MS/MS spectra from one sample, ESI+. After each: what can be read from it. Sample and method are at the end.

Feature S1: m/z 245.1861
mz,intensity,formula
69.0699,8,C5H9+
72.0807,21,C4H10N+
86.0963,100,C5H12N+
132.1018,23,C6H14NO2+
245.1858,8,C12H25N2O3+ precursor
Assignment: [M+H]+, C12H24N2O3, CCC(C)C(NC(=O)C(N)CC(C)C)C(=O)O, H-Leu-Ile-OH [level 2] Stereochemistry is not determined. Belongs to Organic acids and derivatives > Carboxylic acids and derivatives. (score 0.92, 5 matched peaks). tR 248 s.

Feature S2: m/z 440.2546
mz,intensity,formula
70.0651,19,C4H8N+
72.0807,53,C4H10N+
84.0807,11,C5H10N+
86.0962,13,C5H12N+
91.0542,11,C7H7+
107.0490,19,C7H7O+
110.0712,4,C5H8N3+
112.1117,5,C7H14N+
119.0491,29,C8H7O+
120.0806,10,C8H10N+
129.1019,6,C6H13N2O+
147.0439,100,C9H7O2+
149.0600,4,
203.1177,8,C12H15N2O+
204.1017,28,C12H14NO2+
206.1173,49,C12H16NO2+
223.1436,4,C12H19N2O2+
274.1912,4,C16H24N3O+
277.1903,8,C16H25N2O2+
294.2169,25,C16H28N3O2+
423.2267,8,C25H31N2O4+
440.2535,90,C25H34N3O4+ precursor
Assignment: Ion C25H34N3O4+, likely [M+H]+ of C25H33N3O4; structure open. Estimated probability 0.92. tR 243 s.
Possible structures for C25H33N3O4 [M+H]+ (probability): O=C(C=Cc1ccc(O)cc1)NCCCCNCCCNC(=O)CCc1ccc(O)cc1 (in silico): 0.06; NCCCCN(CCCNC(=O)CCc1ccc(O)cc1)C(=O)C=Cc1ccc(O)cc1 (in silico): 0.04; not listed: 0.90

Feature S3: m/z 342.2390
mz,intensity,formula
69.0700,3,C5H9+
70.0651,100,C4H8N+
86.0964,24,C5H12N+
183.1492,12,C10H19N2O+
211.1440,10,C11H19N2O2+
229.1545,48,C11H21N2O3+
342.2383,15,C17H32N3O4+ precursor
Assignment: Neutral formula C17H31N3O4 ([M+H]+); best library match diprotin A, SMILES CCC(C)C(N)C(=O)N1CCCC1C(=O)NC(C(=O)O)C(C)CC. No standard was run, so an isomer is possible. Compound class: Carboxylic acids and derivatives. tR 248 s.

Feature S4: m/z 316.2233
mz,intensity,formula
69.0698,4,
86.0963,100,C5H12N+
132.1018,5,C6H14NO2+
157.1334,60,C8H17N2O+
185.1283,28,C9H17N2O2+
203.1392,2,
Assignment: Ion C15H30N3O4+, likely [M+H]+ of C15H29N3O4; structure open. Estimated probability 0.99. tR 246 s.
Possible structures for C15H29N3O4 [M+H]+ (probability): Ala-Ile-Ile, CCC(C)C(NC(=O)C(NC(=O)C(C)N)C(C)CC)C(=O)O: 0.08; Ala-Ile-Leu, CCC(C)C(NC(=O)C(C)N)C(=O)NC(CC(C)C)C(=O)O: 0.06; Ala-Leu-Ile, CCC(C)C(NC(=O)C(CC(C)C)NC(=O)C(C)N)C(=O)O: 0.05; Ala-Leu-Leu, CC(C)CC(NC(=O)C(CC(C)C)NC(=O)C(C)N)C(=O)O: 0.03; not listed: 0.78

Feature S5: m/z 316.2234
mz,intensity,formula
69.0698,2,
86.0963,100,C5H12N+
132.1018,6,C6H14NO2+
157.1334,56,C8H17N2O+
185.1283,34,C9H17N2O2+
245.1856,3,
Assignment: Ion C15H30N3O4+, likely [M+H]+ of C15H29N3O4; structure open. Estimated probability 0.99. tR 250 s.
Possible structures for C15H29N3O4 [M+H]+ (probability): Ala-Ile-Ile, CCC(C)C(NC(=O)C(NC(=O)C(C)N)C(C)CC)C(=O)O: 0.08; Ala-Ile-Leu, CCC(C)C(NC(=O)C(C)N)C(=O)NC(CC(C)C)C(=O)O: 0.06; Ala-Leu-Ile, CCC(C)C(NC(=O)C(CC(C)C)NC(=O)C(C)N)C(=O)O: 0.05; Ala-Leu-Leu, CC(C)CC(NC(=O)C(CC(C)C)NC(=O)C(C)N)C(=O)O: 0.03; not listed: 0.78

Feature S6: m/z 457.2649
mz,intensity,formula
70.0651,100,C4H8N+
72.0807,15,C4H10N+
84.0443,4,C4H6NO+
84.0806,5,C5H10N+
86.0963,31,C5H12N+
102.0548,3,
116.0705,6,C5H10NO2+
120.0807,2,
129.1024,3,
136.0754,2,
169.1334,6,C9H17N2O+
183.1126,2,
183.1492,2,
197.1282,5,C10H17N2O2+
201.1230,4,C9H17N2O3+
215.1387,10,C10H19N2O3+
229.1206,4,
229.1542,38,C11H21N2O3+
243.1336,7,C11H19N2O4+
326.1712,2,
342.2023,2,
457.2659,4,C21H37N4O7+ precursor
Assignment: Composition C21H37N4O7+; not identified further. Estimated probability 0.99. tR 240 s.

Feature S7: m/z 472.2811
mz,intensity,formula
70.0651,33,C4H8N+
72.0807,82,C4H10N+
84.0807,17,C5H10N+
86.0963,19,C5H12N+
100.0755,8,C5H10NO+
102.0549,3,C4H8NO2+
107.0491,40,C7H7O+
112.1119,6,C7H14N+
129.1021,14,C6H13N2O+
137.0596,51,C8H9O2+
149.0596,5,C9H9O2+
179.0702,6,C10H11O3+
205.1332,11,C12H17N2O+
206.1173,54,C12H16NO2+
229.1543,12,C11H21N2O3+
230.1576,3,
235.1436,9,C13H19N2O2+
236.1276,40,C13H18NO3+
276.2063,4,C16H26N3O+
277.1908,3,C16H25N2O2+
455.2533,6,C26H35N2O5+
472.2801,100,C26H38N3O5+ precursor
Assignment: Ion C26H38N3O5+, likely [M+H]+ of C26H37N3O5; structure open. Class: Phenols. Estimated probability 0.92. tR 240 s.
Possible structures for C26H37N3O5 [M+H]+ (probability): COc1cc(CCC(=O)NCCCN(CCCCN)C(=O)CCc2ccc(O)cc2)ccc1O (in silico): 0.12; COc1cc(CCC(=O)N(CCCCN)CCCNC(=O)CCc2ccc(O)cc2)ccc1O (in silico): 0.05; not listed: 0.83

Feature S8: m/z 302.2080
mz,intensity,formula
72.0808,3,
86.0963,100,C5H12N+
132.1018,16,C6H14NO2+
143.1178,74,C7H15N2O+
171.1126,29,C8H15N2O2+
Assignment: Ion C14H28N3O4+, likely [M+H]+ of C14H27N3O4; structure open. Estimated probability 0.98. tR 257 s.
Possible structures for C14H27N3O4 [M+H]+ (probability): Gly-Ile-Ile, CCC(C)C(NC(=O)C(NC(=O)CN)C(C)CC)C(=O)O: 0.17; Gly-Leu-Ile, CCC(C)C(NC(=O)C(CC(C)C)NC(=O)CN)C(=O)O: 0.05; Gly-Ile-Leu, CCC(C)C(NC(=O)CN)C(=O)NC(CC(C)C)C(=O)O: 0.04; not listed: 0.74

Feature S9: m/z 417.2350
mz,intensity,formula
69.0697,5,C5H9+
70.0651,31,C4H8N+
72.0807,42,C4H10N+
84.0443,17,C4H6NO+
84.0806,7,C5H10N+
86.0963,100,C5H12N+
102.0548,11,C4H8NO2+
116.0707,7,C5H10NO2+
120.0807,7,C8H10N+
129.1021,37,C6H13N2O+
132.1018,15,C6H14NO2+
143.1179,12,C7H15N2O+
157.0971,18,C7H13N2O2+
171.1131,6,C8H15N2O2+
189.1233,6,C8H17N2O3+
197.1282,10,C10H17N2O2+
229.1182,8,C10H17N2O4+
243.1335,23,C11H19N2O4+
247.1310,6,
261.1438,6,C11H21N2O5+
286.1400,8,C12H20N3O5+
417.2314,6,C18H33N4O7+ precursor
Assignment: Ion C18H33N4O7+, likely [M+H]+ of C18H32N4O7; structure open. Estimated probability 0.96. tR 239 s.

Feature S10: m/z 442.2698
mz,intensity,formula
58.0653,3,
70.0651,18,C4H8N+
72.0807,78,C4H10N+
84.0807,3,
86.0963,7,C5H12N+
100.0756,5,C5H10NO+
107.0490,73,C7H7O+
112.1120,4,C7H14N+
121.0647,2,
149.0596,11,C9H9O2+
186.1234,2,
205.1334,21,C12H17N2O+
206.1174,92,C12H16NO2+
214.1180,3,
220.1329,7,C13H18NO2+
229.1543,12,C11H21N2O3+
276.2066,6,C16H26N3O+
277.1904,7,C16H25N2O2+
294.2177,5,C16H28N3O2+
425.2425,7,C25H33N2O4+
442.2692,100,C25H36N3O4+ precursor
Assignment: Ion C25H36N3O4+, likely [M+H]+ of C25H35N3O4; structure open. Class: Phenols. Estimated probability 0.98. tR 242 s.
Possible structures for C25H35N3O4 [M+H]+ (probability): NCCCCN(CCCNC(=O)CCc1ccc(O)cc1)C(=O)CCc1ccc(O)cc1 (in silico): 0.17; O=C(CCc1ccc(O)cc1)NCCCCNCCCNC(=O)CCc1ccc(O)cc1 (in silico): 0.03; not listed: 0.80

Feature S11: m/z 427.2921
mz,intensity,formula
70.0651,100,C4H8N+
72.0807,18,C4H10N+
84.0806,3,
86.0963,30,C5H12N+
110.0712,3,
116.0705,3,
120.0808,3,
129.1020,4,C6H13N2O+
169.1336,2,
185.1648,7,C10H21N2O+
213.1598,4,
215.1387,90,C10H19N2O3+
Assignment: Ion C21H39N4O5+, likely [M+H]+ of C21H38N4O5; structure open. Class: Polypeptides. Estimated probability 0.99. tR 244 s.
Possible structures for C21H38N4O5 [M+H]+ (probability): CC(C)CC(NC(=O)C(N)C(C)C)C(=O)N1CCCC1C(=O)NC(C(=O)O)C(C)C: 0.15; CCC(C)C(NC(=O)C(N)C(C)C)C(=O)N1CCCC1C(=O)NC(C(=O)O)C(C)C (in silico): 0.07; not listed: 0.78

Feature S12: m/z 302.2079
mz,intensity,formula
86.0963,100,C5H12N+
132.1018,13,C6H14NO2+
143.1178,71,C7H15N2O+
171.1127,28,C8H15N2O2+
Assignment: Ion C14H28N3O4+, likely [M+H]+ of C14H27N3O4; structure open. Estimated probability 0.99. tR 254 s.
Possible structures for C14H27N3O4 [M+H]+ (probability): Gly-Ile-Ile, CCC(C)C(NC(=O)C(NC(=O)CN)C(C)CC)C(=O)O: 0.17; Gly-Leu-Ile, CCC(C)C(NC(=O)C(CC(C)C)NC(=O)CN)C(=O)O: 0.05; Gly-Ile-Leu, CCC(C)C(NC(=O)CN)C(=O)NC(CC(C)C)C(=O)O: 0.04; not listed: 0.74

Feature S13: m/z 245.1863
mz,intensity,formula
55.0545,10,C4H7+
72.0807,100,C4H10N+
86.0963,51,C5H12N+
132.1018,5,C6H14NO2+
146.1175,39,C7H16NO2+
185.1649,3,
245.1857,9,C12H25N2O3+ precursor
Assignment: Ion C12H25N2O3+, likely [M+H]+ of C12H24N2O3; structure open. Class: Carboxylic acids and derivatives. Estimated probability 1.00. tR 255 s.

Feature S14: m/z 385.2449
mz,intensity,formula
70.0651,100,C4H8N+
72.0807,21,C4H10N+
84.0807,3,
86.0963,58,C5H12N+
110.0712,3,
116.0705,23,C5H10NO2+
129.1021,17,C6H13N2O+
143.1178,7,C7H15N2O+
157.0968,7,C7H13N2O2+
171.1129,2,
215.1387,36,C10H19N2O3+
225.1595,4,C12H21N2O2+
229.1543,45,C11H21N2O3+
270.1806,8,C13H24N3O3+
Assignment: Ion C18H33N4O5+, likely [M+H]+ of C18H32N4O5; structure open. Class: Polypeptides. Estimated probability 0.98. tR 247 s.
Possible structures for C18H32N4O5 [M+H]+ (probability): CC(C)CC(NC(=O)C1CCCN1C(=O)CNC(=O)C(N)C(C)C)C(=O)O (in silico): 0.04; CCC(C)C(NC(=O)C1CCCN1C(=O)CNC(=O)C(N)C(C)C)C(=O)O (in silico): 0.04; CCC(C)C(NC(=O)C1CCCN1C(=O)C(NC(=O)CN)C(C)C)C(=O)O (in silico): 0.03; not listed: 0.89

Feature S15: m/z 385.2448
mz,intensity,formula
70.0651,100,C4H8N+
72.0807,7,C4H10N+
75.0553,2,
84.0808,3,
86.0963,16,C5H12N+
116.0705,2,
127.0864,3,
129.1020,3,
143.1178,8,C7H15N2O+
155.0812,2,
169.1335,3,
215.1388,58,C10H19N2O3+
229.1543,17,C11H21N2O3+
Assignment: Ion C18H33N4O5+, likely [M+H]+ of C18H32N4O5; structure open. Class: Polypeptides. Estimated probability 0.98. tR 239 s.
Possible structures for C18H32N4O5 [M+H]+ (probability): CC(C)CC(NC(=O)C1CCCN1C(=O)CNC(=O)C(N)C(C)C)C(=O)O (in silico): 0.04; CCC(C)C(NC(=O)C1CCCN1C(=O)CNC(=O)C(N)C(C)C)C(=O)O (in silico): 0.04; CCC(C)C(NC(=O)C1CCCN1C(=O)C(NC(=O)CN)C(C)C)C(=O)O (in silico): 0.03; not listed: 0.89

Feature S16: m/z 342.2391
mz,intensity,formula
70.0651,100,C4H8N+
86.0963,18,C5H12N+
183.1490,14,C10H19N2O+
211.1438,13,C11H19N2O2+
229.1544,39,C11H21N2O3+
342.2381,16,C17H32N3O4+ precursor
Assignment: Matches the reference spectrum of diprotin A. Formula C17H31N3O4, ion [M+H]+, structure CCC(C)C(N)C(=O)N1CCCC1C(=O)NC(C(=O)O)C(C)CC. Regioisomers cannot be ruled out by MS2. Compound class: Organic acids and derivatives / Carboxylic acids and derivatives. tR 252 s.

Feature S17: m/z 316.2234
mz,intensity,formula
86.0963,100,C5H12N+
132.1019,6,C6H14NO2+
157.1334,55,C8H17N2O+
185.1284,33,C9H17N2O2+
245.1855,4,
Assignment: Ion C15H30N3O4+, likely [M+H]+ of C15H29N3O4; structure open. Estimated probability 0.99. tR 253 s.
Possible structures for C15H29N3O4 [M+H]+ (probability): Ala-Ile-Ile, CCC(C)C(NC(=O)C(NC(=O)C(C)N)C(C)CC)C(=O)O: 0.08; Ala-Ile-Leu, CCC(C)C(NC(=O)C(C)N)C(=O)NC(CC(C)C)C(=O)O: 0.06; Ala-Leu-Ile, CCC(C)C(NC(=O)C(CC(C)C)NC(=O)C(C)N)C(=O)O: 0.05; Ala-Leu-Leu, CC(C)CC(NC(=O)C(CC(C)C)NC(=O)C(C)N)C(=O)O: 0.03; not listed: 0.78

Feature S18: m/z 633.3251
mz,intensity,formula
56.0496,6,C3H6N+
70.0651,100,C4H8N+
83.0604,6,C4H7N2+
84.0443,89,C4H6NO+
86.0963,15,C5H12N+
101.0709,83,C4H9N2O+
102.0549,10,C4H8NO2+
120.0807,76,C8H10N+
132.1018,9,C6H14NO2+
159.0912,4,
181.0969,7,C9H13N2O2+
186.0912,14,C12H12NO+
204.1017,5,C12H14NO2+
209.0917,5,C10H13N2O3+
229.1543,65,C11H21N2O3+
231.1124,29,C13H15N2O2+
249.1231,16,C13H17N2O3+
259.1076,17,C14H15N2O3+
276.1340,5,C14H18N3O3+
339.2023,5,
387.1653,16,
405.1758,18,C19H25N4O6+
Assignment: Ion C30H45N6O9+, likely [M+H]+ of C30H44N6O9; structure open. Class: Polypeptides. Estimated probability 0.99. tR 255 s.

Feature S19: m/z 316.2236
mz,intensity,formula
86.0963,100,C5H12N+
132.1018,6,C6H14NO2+
157.1335,56,C8H17N2O+
185.1284,34,C9H17N2O2+
245.1859,4,
Assignment: Ion C15H30N3O4+, likely [M+H]+ of C15H29N3O4; structure open. Estimated probability 0.99. tR 257 s.
Possible structures for C15H29N3O4 [M+H]+ (probability): Ala-Ile-Ile, CCC(C)C(NC(=O)C(NC(=O)C(C)N)C(C)CC)C(=O)O: 0.08; Ala-Ile-Leu, CCC(C)C(NC(=O)C(C)N)C(=O)NC(CC(C)C)C(=O)O: 0.06; Ala-Leu-Ile, CCC(C)C(NC(=O)C(CC(C)C)NC(=O)C(C)N)C(=O)O: 0.05; Ala-Leu-Leu, CC(C)CC(NC(=O)C(CC(C)C)NC(=O)C(C)N)C(=O)O: 0.03; not listed: 0.78

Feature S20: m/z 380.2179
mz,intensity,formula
56.0496,10,C3H6N+
58.0654,7,C3H8N+
69.0699,13,C5H9+
70.0651,7,C4H8N+
72.0807,3,
74.0600,47,C3H8NO+
84.0444,8,C4H6NO+
84.0806,3,
86.0964,99,C5H12N+
101.0709,21,C4H9N2O+
110.0713,4,
120.0443,15,C7H6NO+
120.0808,36,C8H10N+
124.1120,3,
142.1225,16,C8H16NO+
143.1179,6,C7H15N2O+
166.0866,13,C9H12NO2+
187.1440,100,C9H19N2O2+
215.1389,47,C10H19N2O3+
221.1279,12,C12H17N2O2+
249.1239,6,C13H17N2O3+
267.1331,10,C13H19N2O4+
Assignment: Ion C19H30N3O5+, likely [M+H]+ of C19H29N3O5; structure open. Class: Polypeptides. Estimated probability 0.96. tR 252 s.
Possible structures for C19H29N3O5 [M+H]+ (probability): Thr-Ile-Phe, CCC(C)C(NC(=O)C(N)C(C)O)C(=O)NC(Cc1ccccc1)C(=O)O: 0.44; Thr-Leu-Phe, CC(C)CC(NC(=O)C(N)C(C)O)C(=O)NC(Cc1ccccc1)C(=O)O: 0.07; not listed: 0.49

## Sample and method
Organism: Mus musculus
MS platform: Q Exactive
Dataset: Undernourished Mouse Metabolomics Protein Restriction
